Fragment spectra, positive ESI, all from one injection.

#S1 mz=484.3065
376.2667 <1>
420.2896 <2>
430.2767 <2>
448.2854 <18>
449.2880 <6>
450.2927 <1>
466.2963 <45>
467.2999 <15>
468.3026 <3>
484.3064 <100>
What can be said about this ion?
C29H42NO5+; most likely C29H41NO5 as [M+H]+. No structure assigned. Confidence 0.90. Observed at 4.3 min.
Candidates for C29H41NO5 [M+H]+, with the chance of each: 13% CC1CC(=O)C2CC(=O)C3C(C)(CC45OC(=O)CC3(C)C4(C)CCC34CC(C)CC(CN35)O4)C2C1 (in silico) | 6% C=C1CC2C(CC(=O)C3C2(C)CC24OC(=O)CC3(C)C2(C)CCC23CC(C)CC(CN24)O3)CC1O | 81% none of these
Peak formulas, by exact mass: 430.2767: C29H36NO2+ (3 H2O lost) | 448.2854: C29H38NO3+ (2 H2O lost) | 466.2963: C29H40NO4+ (H2O lost) | 484.3064: C29H42NO5+ (precursor)

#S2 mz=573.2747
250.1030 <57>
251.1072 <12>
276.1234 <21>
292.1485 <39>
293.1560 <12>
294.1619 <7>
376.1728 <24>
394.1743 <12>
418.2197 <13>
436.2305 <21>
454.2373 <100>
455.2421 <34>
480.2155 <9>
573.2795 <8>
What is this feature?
C34H38FN2O5+; most likely C34H37FN2O5 as [M+H]+. No structure assigned. Likely class: Pyrroles. Confidence 0.97. Observed at 6.2 min.
Candidates for C34H37FN2O5 [M+H]+, with the chance of each: 49% COC(=O)CC(O)CC(O)CCn1c(-c2ccc(F)cc2)c(-c2ccccc2)c(C(=O)Nc2ccccc2)c1C(C)C | 15% COC(CC(=O)O)CC(O)CCn1c(-c2ccc(F)cc2)c(-c2ccccc2)c(C(=O)Nc2ccccc2)c1C(C)C | 3% CC(C)c1c(C(=O)Nc2ccccc2)c(-c2ccccc2)c(-c2ccc(F)cc2)n1CCC(O)CC(CO)CC(=O)O | 33% none of these
Peak formulas, by exact mass: 250.1030: C17H13FN+ | 292.1485: C17H21FO3+• | 293.1560: C17H22FO3+ | 376.1728: C24H23FNO2+ | 394.1743: C28H23FO+• | 418.2197: C27H29FNO2+ | 436.2305: C27H31FNO3+ | 480.2155: C31H30NO4+ (C3H8FNO lost) | 573.2795: C34H38FN2O5+ (precursor)

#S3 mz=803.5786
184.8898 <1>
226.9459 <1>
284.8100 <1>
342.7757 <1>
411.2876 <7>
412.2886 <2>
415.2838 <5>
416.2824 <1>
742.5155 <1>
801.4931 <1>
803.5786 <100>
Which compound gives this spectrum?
Ion formula C49H80NaO7+; adduct and structure open. Likely class: Steroids and steroid derivatives. This ion alone may not settle the call. Confidence 0.96. Observed at 9.6 min.
Peak formulas, by exact mass: 411.2876: C25H40NaO3+ | 803.5786: C49H80NaO7+ (precursor)

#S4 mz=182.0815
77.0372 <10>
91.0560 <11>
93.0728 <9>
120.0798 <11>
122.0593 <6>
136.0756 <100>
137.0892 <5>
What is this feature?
C9H12NO3+; most likely C9H11NO3 as [M+H]+. No structure assigned. Confidence 0.98. Observed at 3.4 min.
Candidates for C9H11NO3 [M+H]+, with the chance of each: 29% 3-Hydroxyphenylalanine, NC(Cc1cccc(O)c1)C(=O)O | 3% Tyrosine, NC(Cc1ccc(O)cc1)C(=O)O | 68% none of these
Peak formulas, by exact mass: 122.0593: C7H8NO+ (C2H4O2 lost) | 136.0756: C8H10NO+ (CH2O2 lost)

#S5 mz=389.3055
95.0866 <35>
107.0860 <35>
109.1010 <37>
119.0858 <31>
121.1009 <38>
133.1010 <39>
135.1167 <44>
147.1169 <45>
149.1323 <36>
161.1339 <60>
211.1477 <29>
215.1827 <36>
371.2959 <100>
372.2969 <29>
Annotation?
Ion formula C25H41O3+; adduct and structure open. Likely class: Steroids and steroid derivatives. Confidence 1.00. Observed at 6.8 min.
Candidates for C25H42O4 [M+H-H2O]+, with the chance of each: 23% Methyl Deoxycholate, COC(=O)CCC(C)C1CCC2C3CCC4CC(O)CCC4(C)C3CC(O)C12C | 3% COC1CCC2(C)C(CCC3C2CC(O)C2(C)C(C(C)CCC(=O)O)CCC32)C1 | 74% none of these
Peak formulas, by exact mass: 95.0866: C7H11+ | 107.0860: C8H11+ | 109.1010: C8H13+ | 119.0858: C9H11+ | 121.1009: C9H13+ | 133.1010: C10H13+ | 135.1167: C10H15+ | 147.1169: C11H15+ | 149.1323: C11H17+ | 211.1477: C16H19+ | 371.2959: C25H39O2+ (H2O lost)

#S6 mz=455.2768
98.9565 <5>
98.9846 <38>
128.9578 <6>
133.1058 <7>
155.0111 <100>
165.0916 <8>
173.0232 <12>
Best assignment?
Ion formula C21H44O8P+; adduct and structure open. Likely class: Glycerophospholipids. Confidence 0.98. Observed at 6.4 min.
Peak formulas, by exact mass: 98.9846: H4O4P+ | 155.0111: C3H8O5P+ | 165.0916: C10H13O2+

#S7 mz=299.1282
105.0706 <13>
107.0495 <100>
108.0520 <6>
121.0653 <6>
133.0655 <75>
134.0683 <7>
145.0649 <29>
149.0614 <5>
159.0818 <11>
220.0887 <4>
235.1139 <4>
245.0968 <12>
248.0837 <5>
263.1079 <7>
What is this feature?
Enterolactone, C18H18O4, [M+H]+, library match (level 2). SMILES O=C1OCC(Cc2cccc(O)c2)C1Cc1cccc(O)c1. (Lignans, neolignans and related compounds > Furanoid lignans). Observed at 4.4 min.
Peak formulas, by exact mass: 105.0706: C8H9+ | 107.0495: C7H7O+ | 121.0653: C8H9O+ | 133.0655: C9H9O+ | 145.0649: C10H9O+ | 245.0968: C18H13O+ (3 H2O lost) | 263.1079: C18H15O2+ (2 H2O lost)

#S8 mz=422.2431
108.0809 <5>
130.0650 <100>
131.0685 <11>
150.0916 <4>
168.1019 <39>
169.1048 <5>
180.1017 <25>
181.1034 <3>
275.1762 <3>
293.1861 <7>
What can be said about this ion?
C25H32N3O3+; most likely C25H31N3O3 as [M+H]+. No structure assigned. Confidence 0.90. Observed at 5.1 min.
Peak formulas, by exact mass: 108.0809: C7H10N+ | 130.0650: C9H8N+ | 168.1019: C9H14NO2+ | 180.1017: C10H14NO2+ | 293.1861: C16H25N2O3+

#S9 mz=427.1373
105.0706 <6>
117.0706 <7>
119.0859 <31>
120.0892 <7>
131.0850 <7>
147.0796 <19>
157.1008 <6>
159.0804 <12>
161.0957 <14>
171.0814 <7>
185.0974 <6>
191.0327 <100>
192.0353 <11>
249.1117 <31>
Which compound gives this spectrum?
Ion formula C24H24FO4S+; adduct and structure open. Confidence 0.99. Observed at 5.3 min.
Peak formulas, by exact mass: 131.0850: C10H11+ | 157.1008: C12H13+ | 159.0804: C11H11O+ | 161.0957: C11H13O+ | 185.0974: C10H14FO2+ | 191.0327: C11H8FS+

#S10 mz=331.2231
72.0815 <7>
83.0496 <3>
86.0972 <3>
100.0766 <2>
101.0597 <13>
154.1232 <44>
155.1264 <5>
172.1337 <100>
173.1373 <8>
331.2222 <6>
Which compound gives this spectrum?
C16H31N2O5+; most likely C16H30N2O5 as [M+H]+. No structure assigned. Confidence 0.96. Observed at 2.5 min.
Peak formulas, by exact mass: 72.0815: C4H10N+ | 101.0597: C5H9O2+ | 154.1232: C9H16NO+ | 172.1337: C9H18NO2+ | 331.2222: C16H31N2O5+ (precursor)

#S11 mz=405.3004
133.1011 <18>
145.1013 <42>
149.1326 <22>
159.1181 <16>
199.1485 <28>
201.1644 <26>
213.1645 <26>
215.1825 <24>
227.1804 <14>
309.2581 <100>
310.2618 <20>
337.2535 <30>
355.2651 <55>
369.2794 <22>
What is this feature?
[M+H]+ of methyl (3alpha)-3-hydroxy-12-oxocholan-24-oate (C25H40O4); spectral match. CC(CCC(=O)OC)C1CCC2C3CCC4CC(O)CCC4(C)C3CC(=O)C12C. Belongs to Lipids and lipid-like molecules > Steroids and steroid derivatives. Observed at 6.5 min.
Peak formulas, by exact mass: 133.1011: C10H13+ | 145.1013: C11H13+ | 149.1326: C11H17+ | 199.1485: C15H19+ | 201.1644: C15H21+ | 213.1645: C16H21+ | 227.1804: C17H23+ | 309.2581: C23H33+ (C2H8O4 lost) | 337.2535: C24H33O+ (CH8O3 lost) | 355.2651: C24H35O2+ (CH6O2 lost) | 369.2794: C25H37O2+ (2 H2O lost)

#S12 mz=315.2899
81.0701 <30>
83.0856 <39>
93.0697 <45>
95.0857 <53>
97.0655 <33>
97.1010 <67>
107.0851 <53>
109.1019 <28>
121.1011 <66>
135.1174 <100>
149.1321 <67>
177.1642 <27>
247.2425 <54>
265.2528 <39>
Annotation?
C19H39O3+; most likely C19H38O3 as [M+H]+. No structure assigned. Likely class: Fatty Acyls. Confidence 0.98. Observed at 8.0 min.
Peak formulas, by exact mass: 81.0701: C6H9+ | 83.0856: C6H11+ | 93.0697: C7H9+ | 95.0857: C7H11+ | 97.0655: C6H9O+ | 97.1010: C7H13+ | 107.0851: C8H11+ | 109.1019: C8H13+ | 121.1011: C9H13+ | 135.1174: C10H15+ | 149.1321: C11H17+ | 247.2425: C18H31+ (CH8O3 lost) | 265.2528: C18H33O+ (CH6O2 lost)

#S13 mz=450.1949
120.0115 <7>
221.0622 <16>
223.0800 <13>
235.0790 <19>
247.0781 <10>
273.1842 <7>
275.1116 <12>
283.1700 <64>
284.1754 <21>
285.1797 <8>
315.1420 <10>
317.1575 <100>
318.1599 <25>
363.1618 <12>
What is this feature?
Ion formula C23H32NO6S+; adduct and structure open. Confidence 0.95. Observed at 3.5 min.
Peak formulas, by exact mass: 120.0115: C3H6NO2S+ | 223.0800: C12H15O2S+ | 235.0790: C13H15O2S+ | 247.0781: C14H15O2S+ | 273.1842: C18H25O2+ | 275.1116: C16H19O2S+ | 283.1700: C19H23O2+ | 315.1420: C19H23O2S+ | 317.1575: C19H25O2S+ | 363.1618: C20H27O4S+ (C3H5NO2 lost)

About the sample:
Species: Homo sapiens
MS platform: maXis
Preparation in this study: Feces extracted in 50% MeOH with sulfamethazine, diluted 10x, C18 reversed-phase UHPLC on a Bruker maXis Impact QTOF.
Material: feces
Extract: 50% methanol
Treatment: no buffer
Clinical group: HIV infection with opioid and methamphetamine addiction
Method: C18 RP-UHPLC, Bruker maXis Impact
Project: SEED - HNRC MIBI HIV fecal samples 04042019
